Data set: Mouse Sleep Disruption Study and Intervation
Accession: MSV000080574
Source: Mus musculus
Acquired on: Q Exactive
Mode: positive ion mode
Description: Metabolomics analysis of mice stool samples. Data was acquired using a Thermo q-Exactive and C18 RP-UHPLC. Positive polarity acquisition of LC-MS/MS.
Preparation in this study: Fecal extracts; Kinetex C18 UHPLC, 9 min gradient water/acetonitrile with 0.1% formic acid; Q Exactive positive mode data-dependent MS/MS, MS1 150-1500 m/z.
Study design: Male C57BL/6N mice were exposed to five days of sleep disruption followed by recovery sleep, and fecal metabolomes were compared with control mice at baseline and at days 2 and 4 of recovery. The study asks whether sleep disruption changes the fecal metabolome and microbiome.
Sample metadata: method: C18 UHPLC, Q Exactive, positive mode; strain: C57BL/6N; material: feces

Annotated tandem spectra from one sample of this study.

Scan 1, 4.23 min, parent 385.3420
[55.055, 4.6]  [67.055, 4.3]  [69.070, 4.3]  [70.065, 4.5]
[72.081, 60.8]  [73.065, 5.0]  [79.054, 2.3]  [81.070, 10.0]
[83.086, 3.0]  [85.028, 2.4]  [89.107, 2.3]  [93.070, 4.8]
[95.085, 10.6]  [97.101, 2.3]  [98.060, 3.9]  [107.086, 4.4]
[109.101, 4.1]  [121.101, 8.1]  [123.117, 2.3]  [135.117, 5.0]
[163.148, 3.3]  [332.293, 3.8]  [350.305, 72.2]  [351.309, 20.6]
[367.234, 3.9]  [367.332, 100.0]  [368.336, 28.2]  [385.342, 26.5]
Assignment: Likely formula C22H44N2O3 ([M+H]+, ion C22H45N2O3+).
Fragment ions: 55.055: C4H7+ | 67.055: C5H7+ | 69.070: C5H9+ | 70.065: C4H8N+ | 72.081: C4H10N+ | 73.065: C4H9O+ | 81.070: C6H9+ | 93.070: C7H9+ | 95.085: C7H11+ | 107.086: C8H11+ | 109.101: C8H13+ | 121.101: C9H13+ | 135.117: C10H15+ | 350.305: C22H40NO2+ loss of H2O + NH3 | 367.332: C22H43N2O2+ loss of H2O | 385.342: C22H45N2O3+ (precursor)

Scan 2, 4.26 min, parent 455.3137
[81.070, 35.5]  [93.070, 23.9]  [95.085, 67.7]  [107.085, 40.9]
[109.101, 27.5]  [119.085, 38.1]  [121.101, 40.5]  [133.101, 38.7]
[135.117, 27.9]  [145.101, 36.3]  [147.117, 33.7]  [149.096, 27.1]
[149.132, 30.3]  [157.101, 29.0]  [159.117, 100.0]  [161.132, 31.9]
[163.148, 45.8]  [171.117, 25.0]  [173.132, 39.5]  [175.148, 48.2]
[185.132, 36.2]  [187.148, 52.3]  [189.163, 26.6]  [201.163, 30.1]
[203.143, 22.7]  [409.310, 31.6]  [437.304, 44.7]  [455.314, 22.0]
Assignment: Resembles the [M+H-H2O]+ spectrum of Asiatic Acid (CC1CCC2(C(=O)O)CCC3(C)C(=CCC4C5(C)CC(O)C(O)C(C)(CO)C5CCC43C)C2C1C, m/z 471.3469); the precursor differs by -CH4. Ion formula C29H43O4+. The formula is firmer than the structure.
Fragment ions: 81.070: C6H9+ | 93.070: C7H9+ | 95.085: C7H11+ | 107.085: C8H11+ | 109.101: C8H13+ | 119.085: C9H11+ | 121.101: C9H13+ | 133.101: C10H13+ | 135.117: C10H15+ | 145.101: C11H13+ | 147.117: C11H15+ | 149.132: C11H17+ | 157.101: C12H13+ | 159.117: C12H15+ | 161.132: C12H17+ | 163.148: C12H19+ | 171.117: C13H15+ | 173.132: C13H17+ | 175.148: C13H19+ | 185.132: C14H17+ | 187.148: C14H19+ | 189.163: C14H21+ | 201.163: C15H21+ | 203.143: C14H19O+ | 409.310: C28H41O2+ loss of CH2O2 | 437.304: C29H41O3+ loss of H2O | 455.314: C29H43O4+ (precursor)

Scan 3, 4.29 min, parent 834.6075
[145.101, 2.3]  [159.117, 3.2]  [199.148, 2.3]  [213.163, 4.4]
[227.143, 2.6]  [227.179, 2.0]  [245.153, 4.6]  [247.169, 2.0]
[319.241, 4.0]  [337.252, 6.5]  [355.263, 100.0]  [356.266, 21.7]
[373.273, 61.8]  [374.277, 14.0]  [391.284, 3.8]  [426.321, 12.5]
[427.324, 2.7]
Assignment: The ion is C48H84NO10+.
Fragment ions: 213.163: C16H21+ | 245.153: C16H21O2+ | 337.252: C24H33O+ | 355.263: C24H35O2+ | 373.273: C24H37O3+ | 426.321: C24H44NO5+

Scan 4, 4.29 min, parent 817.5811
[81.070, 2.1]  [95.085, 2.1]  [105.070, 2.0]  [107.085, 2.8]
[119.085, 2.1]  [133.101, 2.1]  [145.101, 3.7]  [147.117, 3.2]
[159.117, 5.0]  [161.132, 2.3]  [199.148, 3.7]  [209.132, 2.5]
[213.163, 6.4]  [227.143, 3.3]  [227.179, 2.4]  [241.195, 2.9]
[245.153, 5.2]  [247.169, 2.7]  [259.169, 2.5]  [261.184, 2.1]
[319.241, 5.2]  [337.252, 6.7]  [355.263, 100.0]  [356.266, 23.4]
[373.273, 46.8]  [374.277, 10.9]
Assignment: The ion is C48H81O10+. Class: Steroids and steroid derivatives.
Fragment ions: 159.117: C12H15+ | 213.163: C16H21+ | 245.153: C16H21O2+ | 319.241: C24H31+ | 337.252: C24H33O+ | 355.263: C24H35O2+ | 373.273: C24H37O3+
Candidates for C24H40O5 [2M+H]+, with the chance of each: cholic acid, CC(CCC(=O)O)C1CCC2C3C(O)CC4CC(O)CCC4(C)C3CC(O)C12C 30% | other 70%

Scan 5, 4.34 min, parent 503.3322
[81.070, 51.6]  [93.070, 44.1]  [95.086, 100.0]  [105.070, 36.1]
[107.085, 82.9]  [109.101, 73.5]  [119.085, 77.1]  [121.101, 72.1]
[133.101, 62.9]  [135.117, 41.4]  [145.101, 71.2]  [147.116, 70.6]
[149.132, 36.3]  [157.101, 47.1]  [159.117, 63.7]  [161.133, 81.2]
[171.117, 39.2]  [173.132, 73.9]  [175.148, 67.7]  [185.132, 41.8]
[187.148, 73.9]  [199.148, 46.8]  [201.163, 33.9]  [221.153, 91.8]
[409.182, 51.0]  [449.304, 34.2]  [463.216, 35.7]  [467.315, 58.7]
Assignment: Likely formula C30H46O6 ([M+H]+, ion C30H47O6+).
Fragment ions: 81.070: C6H9+ | 93.070: C7H9+ | 95.086: C7H11+ | 105.070: C8H9+ | 107.085: C8H11+ | 109.101: C8H13+ | 119.085: C9H11+ | 121.101: C9H13+ | 133.101: C10H13+ | 135.117: C10H15+ | 145.101: C11H13+ | 147.116: C11H15+ | 149.132: C11H17+ | 157.101: C12H13+ | 159.117: C12H15+ | 161.133: C12H17+ | 171.117: C13H15+ | 173.132: C13H17+ | 175.148: C13H19+ | 185.132: C14H17+ | 187.148: C14H19+ | 199.148: C15H19+ | 201.163: C15H21+ | 221.153: C14H21O2+ | 449.304: C30H41O3+ loss of 3 H2O | 467.315: C30H43O4+ loss of 2 H2O

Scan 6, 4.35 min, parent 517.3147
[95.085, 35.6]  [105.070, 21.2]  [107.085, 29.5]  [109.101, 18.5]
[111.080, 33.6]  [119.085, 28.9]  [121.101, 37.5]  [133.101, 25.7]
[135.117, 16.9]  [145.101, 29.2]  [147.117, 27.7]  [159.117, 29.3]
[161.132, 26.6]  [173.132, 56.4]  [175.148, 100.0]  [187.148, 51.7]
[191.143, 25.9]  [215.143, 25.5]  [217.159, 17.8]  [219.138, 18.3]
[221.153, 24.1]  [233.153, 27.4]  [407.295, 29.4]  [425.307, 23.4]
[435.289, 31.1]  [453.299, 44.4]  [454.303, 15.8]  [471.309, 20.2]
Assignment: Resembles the [M+H]+ spectrum of ilexgeninA (CC1CCC2(C(=O)O)CCC3(C)C(=CCC4C5(C)CCC(O)C(C)(C(=O)O)C5CCC43C)C2C1(C)O, m/z 503.3367); the precursor differs by +O -H2. That gives C30H44O7 ([M+H]+). Reads as CH2 oxidized to a carbonyl. The scaffold is a hypothesis.
Fragment ions: 95.085: C7H11+ | 105.070: C8H9+ | 107.085: C8H11+ | 109.101: C8H13+ | 119.085: C9H11+ | 121.101: C9H13+ | 133.101: C10H13+ | 135.117: C10H15+ | 145.101: C11H13+ | 147.117: C11H15+ | 159.117: C12H15+ | 161.132: C12H17+ | 173.132: C13H17+ | 175.148: C13H19+ | 187.148: C14H19+ | 191.143: C13H19O+ | 215.143: C15H19O+ | 219.138: C14H19O2+ | 221.153: C14H21O2+ | 233.153: C15H21O2+ | 407.295: C28H39O2+ loss of C2H6O5 | 435.289: C29H39O3+ loss of CH6O4 | 453.299: C29H41O4+ loss of CH2O2 + H2O

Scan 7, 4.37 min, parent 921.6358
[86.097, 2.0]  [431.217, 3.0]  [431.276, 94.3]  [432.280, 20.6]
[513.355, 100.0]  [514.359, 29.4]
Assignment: Not annotated.

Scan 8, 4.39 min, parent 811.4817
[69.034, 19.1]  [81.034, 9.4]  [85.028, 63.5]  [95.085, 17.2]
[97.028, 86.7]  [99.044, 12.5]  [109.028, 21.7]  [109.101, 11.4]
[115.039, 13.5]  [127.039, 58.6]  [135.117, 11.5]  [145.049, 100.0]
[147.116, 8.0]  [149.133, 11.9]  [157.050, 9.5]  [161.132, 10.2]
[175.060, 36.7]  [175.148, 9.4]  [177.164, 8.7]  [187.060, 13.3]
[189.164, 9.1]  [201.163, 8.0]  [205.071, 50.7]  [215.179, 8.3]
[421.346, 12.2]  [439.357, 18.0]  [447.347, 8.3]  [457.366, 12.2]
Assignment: Likely formula C43H70O14 ([M+H]+, ion C43H71O14+). Class: Prenol lipids.
Fragment ions: 69.034: C4H5O+ | 81.034: C5H5O+ | 85.028: C4H5O2+ | 95.085: C7H11+ | 97.028: C5H5O2+ | 99.044: C5H7O2+ | 109.028: C6H5O2+ | 109.101: C8H13+ | 115.039: C5H7O3+ | 127.039: C6H7O3+ | 135.117: C10H15+ | 145.049: C6H9O4+ | 147.116: C11H15+ | 149.133: C11H17+ | 157.050: C7H9O4+ | 161.132: C12H17+ | 175.060: C7H11O5+ | 175.148: C13H19+ | 177.164: C13H21+ | 187.060: C8H11O5+ | 189.164: C14H21+ | 201.163: C15H21+ | 205.071: C8H13O6+ | 215.179: C16H23+ | 421.346: C30H45O+ | 439.357: C30H47O2+ | 447.347: C28H47O4+ | 457.366: C30H49O3+

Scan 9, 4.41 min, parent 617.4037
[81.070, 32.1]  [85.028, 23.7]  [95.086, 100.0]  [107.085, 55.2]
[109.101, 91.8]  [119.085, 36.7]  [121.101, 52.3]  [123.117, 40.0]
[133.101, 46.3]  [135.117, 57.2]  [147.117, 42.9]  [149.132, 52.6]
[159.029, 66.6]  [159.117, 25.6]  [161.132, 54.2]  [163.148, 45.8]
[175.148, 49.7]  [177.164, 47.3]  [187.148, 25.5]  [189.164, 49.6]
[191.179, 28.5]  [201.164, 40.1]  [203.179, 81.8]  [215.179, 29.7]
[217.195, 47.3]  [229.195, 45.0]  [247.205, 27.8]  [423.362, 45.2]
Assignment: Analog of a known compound (CC(=O)OCC1(C)C(OC(C)=O)CCC2(C)CC3CCC4C(=CC(=O)C5C(C)(C)C(OC(C)=O)CCC45C)CC3(C)CC21); mass difference +18.0106, +H2O. Ion formula C36H57O8+. Suggests water added: a hydrated form, or a less dehydrated ion of the same compound. The link is tentative.
Fragment ions: 81.070: C6H9+ | 85.028: C4H5O2+ | 95.086: C7H11+ | 107.085: C8H11+ | 109.101: C8H13+ | 119.085: C9H11+ | 121.101: C9H13+ | 123.117: C9H15+ | 133.101: C10H13+ | 135.117: C10H15+ | 147.117: C11H15+ | 149.132: C11H17+ | 159.029: C6H7O5+ | 159.117: C12H15+ | 161.132: C12H17+ | 163.148: C12H19+ | 175.148: C13H19+ | 177.164: C13H21+ | 187.148: C14H19+ | 189.164: C14H21+ | 191.179: C14H23+ | 201.164: C15H21+ | 203.179: C15H23+ | 215.179: C16H23+ | 217.195: C16H25+ | 229.195: C17H25+ | 247.205: C17H27O+ | 423.362: C30H47O+ loss of C6H10O7

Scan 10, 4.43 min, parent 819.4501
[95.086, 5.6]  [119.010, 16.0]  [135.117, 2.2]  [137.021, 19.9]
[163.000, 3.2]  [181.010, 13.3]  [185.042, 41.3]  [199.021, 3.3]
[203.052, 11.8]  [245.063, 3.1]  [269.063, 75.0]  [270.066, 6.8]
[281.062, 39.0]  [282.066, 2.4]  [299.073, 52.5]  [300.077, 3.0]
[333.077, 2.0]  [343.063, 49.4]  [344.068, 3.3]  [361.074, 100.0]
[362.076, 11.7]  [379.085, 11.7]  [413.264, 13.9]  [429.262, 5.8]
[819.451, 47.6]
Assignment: Likely formula C42H68O14 ([M+Na]+, ion C42H68NaO14+). Class: Prenol lipids.
Fragment ions: 95.086: C7H11+ | 119.010: C5H4NaO2+ | 137.021: C5H6NaO3+ | 181.010: C6H6NaO5+ | 185.042: C6H10NaO5+ | 203.052: C6H12NaO6+ | 269.063: C10H14NaO7+ | 281.062: C11H14NaO7+ | 299.073: C11H16NaO8+ | 413.264: C24H38NaO4+ | 819.451: C42H68NaO14+ (precursor)
Candidates for C42H68O14 [M+Na]+, with the chance of each: Soyasaponin III, CC1(C)CC(O)C2(C)CCC3(C)C(=CCC4C5(C)CCC(OC6OC(C(=O)O)C(O)C(O)C6OC6OC(CO)C(O)C(O)C6O)C(C)(CO)C5CCC43C)C2C1 47% | CC1(C)CCC2(CO)C(O)CC3(C)C(=CCC4C5(C)CCC(OC6OC(C(=O)O)C(O)C(O)C6OC6OC(CO)C(O)C(O)C6O)C(C)(C)C5CCC43C)C2C1 5% | CC1(C)CCC2(C(=O)O)CCC3(C)C(CCC4C5(C)CCCC(C)(OC6OC(C(=O)O)C(O)C(O)C6OC6OC(CO)C(O)C(O)C6O)C5CCC43C)C2(C)C1 4% | other 44%

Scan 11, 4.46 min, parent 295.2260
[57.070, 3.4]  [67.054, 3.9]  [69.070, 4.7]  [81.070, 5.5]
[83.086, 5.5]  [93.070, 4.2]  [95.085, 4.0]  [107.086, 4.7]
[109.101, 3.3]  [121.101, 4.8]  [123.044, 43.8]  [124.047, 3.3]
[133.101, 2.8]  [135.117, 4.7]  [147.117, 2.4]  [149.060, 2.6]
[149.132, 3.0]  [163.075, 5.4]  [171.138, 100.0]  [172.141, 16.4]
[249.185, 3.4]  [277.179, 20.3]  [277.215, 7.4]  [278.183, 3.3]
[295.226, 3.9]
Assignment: The ion is C18H31O3+.
Fragment ions: 69.070: C5H9+ | 81.070: C6H9+ | 83.086: C6H11+ | 93.070: C7H9+ | 107.086: C8H11+ loss of C10H20O3 | 121.101: C9H13+ loss of C9H18O3 | 123.044: C7H7O2+ loss of C11H24O | 135.117: C10H15+ loss of C8H16O3 | 171.138: C10H19O2+ loss of C8H12O | 277.215: C18H29O2+ loss of H2O | 295.226: C18H31O3+ (precursor)

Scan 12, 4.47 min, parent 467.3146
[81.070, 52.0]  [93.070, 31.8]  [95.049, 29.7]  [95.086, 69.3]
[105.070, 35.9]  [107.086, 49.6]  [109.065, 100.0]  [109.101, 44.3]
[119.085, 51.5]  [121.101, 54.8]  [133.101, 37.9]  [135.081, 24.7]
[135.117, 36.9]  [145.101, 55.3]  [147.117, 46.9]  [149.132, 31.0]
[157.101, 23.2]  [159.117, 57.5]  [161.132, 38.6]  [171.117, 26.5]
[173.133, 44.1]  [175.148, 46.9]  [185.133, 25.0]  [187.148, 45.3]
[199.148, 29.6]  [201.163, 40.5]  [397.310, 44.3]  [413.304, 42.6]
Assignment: Level 3: related to the [M+H-H2O]+ ion of enoxolone, CC1(C(=O)O)CCC2(C)CCC3(C)C(=CC(=O)C4C5(C)CCC(O)C(C)(C)C5CCC43C)C2C1, with +O -H2 (+13.9793 Da). Ion formula C30H43O4+. The formula is firmer than the structure.
Fragment ions: 81.070: C6H9+ | 93.070: C7H9+ | 95.049: C6H7O+ | 95.086: C7H11+ | 105.070: C8H9+ | 107.086: C8H11+ | 109.065: C7H9O+ | 109.101: C8H13+ | 119.085: C9H11+ | 121.101: C9H13+ | 133.101: C10H13+ | 135.081: C9H11O+ | 135.117: C10H15+ | 145.101: C11H13+ | 147.117: C11H15+ | 149.132: C11H17+ | 157.101: C12H13+ | 159.117: C12H15+ | 161.132: C12H17+ | 171.117: C13H15+ | 173.133: C13H17+ | 175.148: C13H19+ | 185.133: C14H17+ | 187.148: C14H19+ | 199.148: C15H19+ | 201.163: C15H21+

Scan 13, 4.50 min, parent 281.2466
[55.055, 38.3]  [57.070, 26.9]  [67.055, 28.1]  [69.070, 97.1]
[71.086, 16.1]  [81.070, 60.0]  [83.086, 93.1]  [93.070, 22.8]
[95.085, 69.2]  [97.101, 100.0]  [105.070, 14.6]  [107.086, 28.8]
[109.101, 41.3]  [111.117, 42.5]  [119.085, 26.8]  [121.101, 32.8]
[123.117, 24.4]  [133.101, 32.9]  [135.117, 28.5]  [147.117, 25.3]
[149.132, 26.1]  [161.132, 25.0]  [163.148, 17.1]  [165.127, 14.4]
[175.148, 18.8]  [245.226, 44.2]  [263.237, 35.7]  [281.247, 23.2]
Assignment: The ion is C18H33O2+. Class: Fatty Acyls.
Fragment ions: 55.055: C4H7+ | 57.070: C4H9+ | 67.055: C5H7+ | 69.070: C5H9+ | 71.086: C5H11+ | 81.070: C6H9+ | 83.086: C6H11+ loss of C12H22O2 | 93.070: C7H9+ loss of C11H24O2 | 95.085: C7H11+ loss of C11H22O2 | 97.101: C7H13+ loss of C11H20O2 | 105.070: C8H9+ loss of C10H24O2 | 107.086: C8H11+ loss of C10H22O2 | 109.101: C8H13+ loss of C10H20O2 | 111.117: C8H15+ loss of C10H18O2 | 119.085: C9H11+ loss of C9H22O2 | 121.101: C9H13+ loss of C9H20O2 | 123.117: C9H15+ loss of C9H18O2 | 133.101: C10H13+ loss of C8H20O2 | 135.117: C10H15+ loss of C8H18O2 | 147.117: C11H15+ loss of C7H18O2 | 149.132: C11H17+ loss of C7H16O2 | 163.148: C12H19+ loss of C6H14O2 | 165.127: C11H17O+ loss of C7H16O | 245.226: C18H29+ loss of 2 H2O | 263.237: C18H31O+ loss of H2O | 281.247: C18H33O2+ (precursor)

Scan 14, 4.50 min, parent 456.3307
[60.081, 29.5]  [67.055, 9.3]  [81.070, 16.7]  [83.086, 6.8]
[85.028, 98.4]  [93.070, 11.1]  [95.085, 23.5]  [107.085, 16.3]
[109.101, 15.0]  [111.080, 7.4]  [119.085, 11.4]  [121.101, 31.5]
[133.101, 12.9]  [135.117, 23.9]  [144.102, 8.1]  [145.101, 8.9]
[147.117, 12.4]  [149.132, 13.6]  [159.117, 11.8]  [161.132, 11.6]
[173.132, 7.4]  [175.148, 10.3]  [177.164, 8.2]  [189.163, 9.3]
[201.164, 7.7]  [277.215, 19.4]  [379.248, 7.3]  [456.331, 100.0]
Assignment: Lipid: CAR 18:2;O2 (C25H45NO6, [M+H]+).
Fragment ions: 60.081: C3H10N+ | 67.055: C5H7+ | 81.070: C6H9+ | 83.086: C6H11+ | 85.028: C4H5O2+ | 93.070: C7H9+ | 95.085: C7H11+ | 107.085: C8H11+ | 109.101: C8H13+ | 111.080: C7H11O+ | 119.085: C9H11+ | 121.101: C9H13+ | 133.101: C10H13+ | 135.117: C10H15+ | 144.102: C7H14NO2+ | 145.101: C11H13+ | 147.117: C11H15+ | 149.132: C11H17+ | 159.117: C12H15+ | 161.132: C12H17+ | 173.132: C13H17+ | 175.148: C13H19+ | 177.164: C13H21+ | 189.163: C14H21+ | 201.164: C15H21+ | 277.215: C18H29O2+ loss of C7H17NO4 | 379.248: C22H35O5+ loss of C3H11NO | 456.331: C25H46NO6+ (precursor)

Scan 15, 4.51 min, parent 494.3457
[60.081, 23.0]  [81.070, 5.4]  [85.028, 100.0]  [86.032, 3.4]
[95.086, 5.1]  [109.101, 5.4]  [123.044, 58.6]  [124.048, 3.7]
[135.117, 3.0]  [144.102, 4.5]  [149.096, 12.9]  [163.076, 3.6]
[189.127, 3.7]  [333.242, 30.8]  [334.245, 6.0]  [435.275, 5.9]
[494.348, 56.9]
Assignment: CAR 21:4;O2, C28H47NO6, [M+H]+; acylcarnitine by its class-specific fragments.
Fragment ions: 60.081: C3H10N+ | 81.070: C6H9+ | 85.028: C4H5O2+ | 95.086: C7H11+ | 109.101: C8H13+ | 123.044: C7H7O2+ | 144.102: C7H14NO2+ | 149.096: C10H13O+ | 333.242: C21H33O3+ loss of C7H15NO3 | 435.275: C25H39O6+ loss of C3H9N | 494.348: C28H48NO6+ (precursor)

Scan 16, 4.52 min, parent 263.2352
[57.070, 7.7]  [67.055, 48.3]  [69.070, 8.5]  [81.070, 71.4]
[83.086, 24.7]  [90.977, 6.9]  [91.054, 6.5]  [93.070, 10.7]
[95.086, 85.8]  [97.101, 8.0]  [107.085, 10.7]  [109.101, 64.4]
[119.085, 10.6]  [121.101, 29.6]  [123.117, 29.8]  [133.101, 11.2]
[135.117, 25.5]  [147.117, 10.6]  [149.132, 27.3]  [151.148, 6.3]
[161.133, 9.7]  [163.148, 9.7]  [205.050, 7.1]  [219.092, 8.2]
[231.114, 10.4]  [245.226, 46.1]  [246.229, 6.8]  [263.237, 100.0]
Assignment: The ion is C18H31O+. May be an in-source fragment of 13.
Fragment ions: 57.070: C4H9+ | 67.055: C5H7+ loss of C13H24O | 69.070: C5H9+ loss of C13H22O | 81.070: C6H9+ loss of C12H22O | 83.086: C6H11+ loss of C12H20O | 91.054: C7H7+ loss of C11H24O | 93.070: C7H9+ loss of C11H22O | 95.086: C7H11+ loss of C11H20O | 97.101: C7H13+ loss of C11H18O | 107.085: C8H11+ loss of C10H20O | 109.101: C8H13+ loss of C10H18O | 119.085: C9H11+ loss of C9H20O | 121.101: C9H13+ loss of C9H18O | 123.117: C9H15+ loss of C9H16O | 133.101: C10H13+ loss of C8H18O | 135.117: C10H15+ loss of C8H16O | 147.117: C11H15+ loss of C7H16O | 149.132: C11H17+ loss of C7H14O | 151.148: C11H19+ loss of C7H12O | 161.133: C12H17+ loss of C6H14O | 163.148: C12H19+ loss of C6H12O | 245.226: C18H29+ loss of H2O | 263.237: C18H31O+ (precursor)

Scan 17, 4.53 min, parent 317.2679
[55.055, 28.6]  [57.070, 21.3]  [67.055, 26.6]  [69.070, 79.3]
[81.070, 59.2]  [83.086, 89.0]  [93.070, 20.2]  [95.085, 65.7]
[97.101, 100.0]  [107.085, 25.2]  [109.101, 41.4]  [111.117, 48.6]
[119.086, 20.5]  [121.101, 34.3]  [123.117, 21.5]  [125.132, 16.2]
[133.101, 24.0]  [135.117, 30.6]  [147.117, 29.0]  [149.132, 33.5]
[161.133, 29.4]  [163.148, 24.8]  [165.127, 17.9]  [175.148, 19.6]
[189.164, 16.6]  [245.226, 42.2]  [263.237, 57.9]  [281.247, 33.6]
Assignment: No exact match. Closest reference: 8-hydroxy-8-(3-octyloxiran-2-yl)octanoic acid, CCCCCCCCC1OC1C(O)CCCCCCC(=O)O ([M+H]+ 315.2530), shifted by +2.0157 (+H2). That gives C18H36O4 ([M+H]+). The formula is firmer than the structure.
Fragment ions: 81.070: C6H9+ | 83.086: C6H11+ | 93.070: C7H9+ | 95.085: C7H11+ | 97.101: C7H13+ | 107.085: C8H11+ | 109.101: C8H13+ | 111.117: C8H15+ | 119.086: C9H11+ loss of C9H26O4 | 121.101: C9H13+ loss of C9H24O4 | 123.117: C9H15+ loss of C9H22O4 | 125.132: C9H17+ loss of C9H20O4 | 133.101: C10H13+ loss of C8H24O4 | 135.117: C10H15+ loss of C8H22O4 | 147.117: C11H15+ loss of C7H22O4 | 149.132: C11H17+ loss of C7H20O4 | 161.133: C12H17+ loss of C6H20O4 | 163.148: C12H19+ loss of C6H18O4 | 165.127: C11H17O+ loss of C7H20O3 | 245.226: C18H29+ loss of H8O4 | 263.237: C18H31O+ loss of 3 H2O | 281.247: C18H33O2+ loss of 2 H2O

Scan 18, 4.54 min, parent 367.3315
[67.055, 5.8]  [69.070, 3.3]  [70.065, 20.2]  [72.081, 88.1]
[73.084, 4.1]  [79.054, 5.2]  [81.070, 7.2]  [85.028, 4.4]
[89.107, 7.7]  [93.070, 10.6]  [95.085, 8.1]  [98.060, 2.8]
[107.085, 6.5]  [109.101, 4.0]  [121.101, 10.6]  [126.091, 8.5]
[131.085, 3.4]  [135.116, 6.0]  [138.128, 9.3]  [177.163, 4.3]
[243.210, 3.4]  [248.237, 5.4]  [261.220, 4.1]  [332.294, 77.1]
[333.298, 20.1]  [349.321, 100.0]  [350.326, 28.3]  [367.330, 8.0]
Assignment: The ion is C22H43N2O2+.
Fragment ions: 67.055: C5H7+ | 70.065: C4H8N+ | 72.081: C4H10N+ | 79.054: C6H7+ | 81.070: C6H9+ | 85.028: C4H5O2+ | 89.107: C4H13N2+ | 93.070: C7H9+ | 95.085: C7H11+ | 107.085: C8H11+ | 109.101: C8H13+ | 121.101: C9H13+ | 126.091: C7H12NO+ | 135.116: C10H15+ | 138.128: C9H16N+ | 177.163: C13H21+ loss of C9H22N2O2 | 248.237: C17H30N+ loss of C5H13NO2 | 332.294: C22H38NO+ loss of H2O + NH3 | 349.321: C22H41N2O+ loss of H2O | 367.330: C22H43N2O2+ (precursor)

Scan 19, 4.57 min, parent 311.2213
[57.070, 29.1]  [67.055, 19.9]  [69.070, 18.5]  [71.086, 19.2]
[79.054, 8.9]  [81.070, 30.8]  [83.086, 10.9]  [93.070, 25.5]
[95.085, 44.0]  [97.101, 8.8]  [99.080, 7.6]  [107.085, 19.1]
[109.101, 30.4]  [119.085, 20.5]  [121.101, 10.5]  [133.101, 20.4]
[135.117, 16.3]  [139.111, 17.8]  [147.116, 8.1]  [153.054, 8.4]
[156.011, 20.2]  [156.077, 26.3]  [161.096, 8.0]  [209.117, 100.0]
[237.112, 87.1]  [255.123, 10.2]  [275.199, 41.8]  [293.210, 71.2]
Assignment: The ion is C18H31O4+.
Fragment ions: 57.070: C4H9+ | 67.055: C5H7+ | 69.070: C5H9+ | 71.086: C5H11+ | 79.054: C6H7+ | 81.070: C6H9+ | 83.086: C6H11+ | 93.070: C7H9+ | 95.085: C7H11+ | 97.101: C7H13+ | 99.080: C6H11O+ | 107.085: C8H11+ | 109.101: C8H13+ | 119.085: C9H11+ loss of C9H20O4 | 121.101: C9H13+ loss of C9H18O4 | 133.101: C10H13+ loss of C8H18O4 | 135.117: C10H15+ loss of C8H16O4 | 139.111: C9H15O+ loss of C9H16O3 | 147.116: C11H15+ loss of C7H16O4 | 153.054: C8H9O3+ loss of C10H22O | 161.096: C11H13O+ loss of C7H18O3 | 209.117: C12H17O3+ loss of C6H14O | 275.199: C18H27O2+ loss of 2 H2O | 293.210: C18H29O3+ loss of H2O

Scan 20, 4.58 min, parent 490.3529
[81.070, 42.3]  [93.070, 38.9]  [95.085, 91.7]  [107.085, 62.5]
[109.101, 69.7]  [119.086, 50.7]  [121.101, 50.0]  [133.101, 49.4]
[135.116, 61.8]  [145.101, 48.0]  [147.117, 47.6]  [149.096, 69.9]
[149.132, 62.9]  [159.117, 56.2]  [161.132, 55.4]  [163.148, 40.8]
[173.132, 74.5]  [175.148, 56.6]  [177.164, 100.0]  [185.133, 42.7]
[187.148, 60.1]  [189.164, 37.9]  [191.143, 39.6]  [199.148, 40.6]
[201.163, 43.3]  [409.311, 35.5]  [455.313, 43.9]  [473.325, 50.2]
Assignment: Likely formula C29H44O5 ([M+NH4]+, ion C29H48NO5+).
Fragment ions: 81.070: C6H9+ | 93.070: C7H9+ | 95.085: C7H11+ | 107.085: C8H11+ | 109.101: C8H13+ | 119.086: C9H11+ | 121.101: C9H13+ | 133.101: C10H13+ | 135.116: C10H15+ | 145.101: C11H13+ | 147.117: C11H15+ | 149.096: C10H13O+ | 149.132: C11H17+ | 159.117: C12H15+ | 161.132: C12H17+ | 163.148: C12H19+ | 173.132: C13H17+ | 175.148: C13H19+ | 177.164: C13H21+ | 185.133: C14H17+ | 187.148: C14H19+ | 189.164: C14H21+ | 191.143: C13H19O+ | 199.148: C15H19+ | 201.163: C15H21+ | 409.311: C28H41O2+ loss of CH7NO3 | 455.313: C29H43O4+ loss of H2O + NH3 | 473.325: C29H45O5+ loss of NH3

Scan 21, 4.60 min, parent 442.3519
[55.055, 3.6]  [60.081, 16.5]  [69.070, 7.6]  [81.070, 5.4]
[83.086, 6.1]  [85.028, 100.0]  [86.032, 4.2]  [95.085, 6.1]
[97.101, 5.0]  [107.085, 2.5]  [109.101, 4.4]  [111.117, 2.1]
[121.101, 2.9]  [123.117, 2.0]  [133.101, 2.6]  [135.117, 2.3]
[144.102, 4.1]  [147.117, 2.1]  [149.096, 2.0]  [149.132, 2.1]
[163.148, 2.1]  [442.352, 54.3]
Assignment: acylcarnitine; CAR 18:1;O; C25H47NO5; [M+H]+.
Fragment ions: 60.081: C3H10N+ | 69.070: C5H9+ | 81.070: C6H9+ | 83.086: C6H11+ | 85.028: C4H5O2+ | 95.085: C7H11+ | 97.101: C7H13+ | 109.101: C8H13+ | 144.102: C7H14NO2+ | 442.352: C25H48NO5+ (precursor)

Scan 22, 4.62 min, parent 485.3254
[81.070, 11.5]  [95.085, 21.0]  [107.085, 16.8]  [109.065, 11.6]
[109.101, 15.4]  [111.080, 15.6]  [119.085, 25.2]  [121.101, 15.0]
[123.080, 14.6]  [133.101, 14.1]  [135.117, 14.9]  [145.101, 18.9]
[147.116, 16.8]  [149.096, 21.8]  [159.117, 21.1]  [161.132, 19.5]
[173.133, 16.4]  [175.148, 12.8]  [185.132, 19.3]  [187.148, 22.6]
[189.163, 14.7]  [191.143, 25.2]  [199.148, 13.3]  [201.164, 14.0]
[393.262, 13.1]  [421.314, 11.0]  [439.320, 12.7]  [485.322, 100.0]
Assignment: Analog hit: Asiatic Acid | CC1CCC2(C(=O)O)CCC3(C)C(=CCC4C5(C)CC(O)C(O)C(C)(CO)C5CCC43C)C2C1C | [M+H-H2O]+ | delta +13.9793 | +O -H2. That gives C30H45O5+. The scaffold is a hypothesis.
Fragment ions: 81.070: C6H9+ | 95.085: C7H11+ | 107.085: C8H11+ | 109.065: C7H9O+ | 109.101: C8H13+ | 119.085: C9H11+ | 121.101: C9H13+ | 123.080: C8H11O+ | 133.101: C10H13+ | 135.117: C10H15+ | 145.101: C11H13+ | 147.116: C11H15+ | 149.096: C10H13O+ | 159.117: C12H15+ | 161.132: C12H17+ | 173.133: C13H17+ | 175.148: C13H19+ | 187.148: C14H19+ | 189.163: C14H21+ | 191.143: C13H19O+ | 199.148: C15H19+ | 201.164: C15H21+ | 439.320: C29H43O3+ loss of CH2O2 | 485.322: C30H45O5+ (precursor)
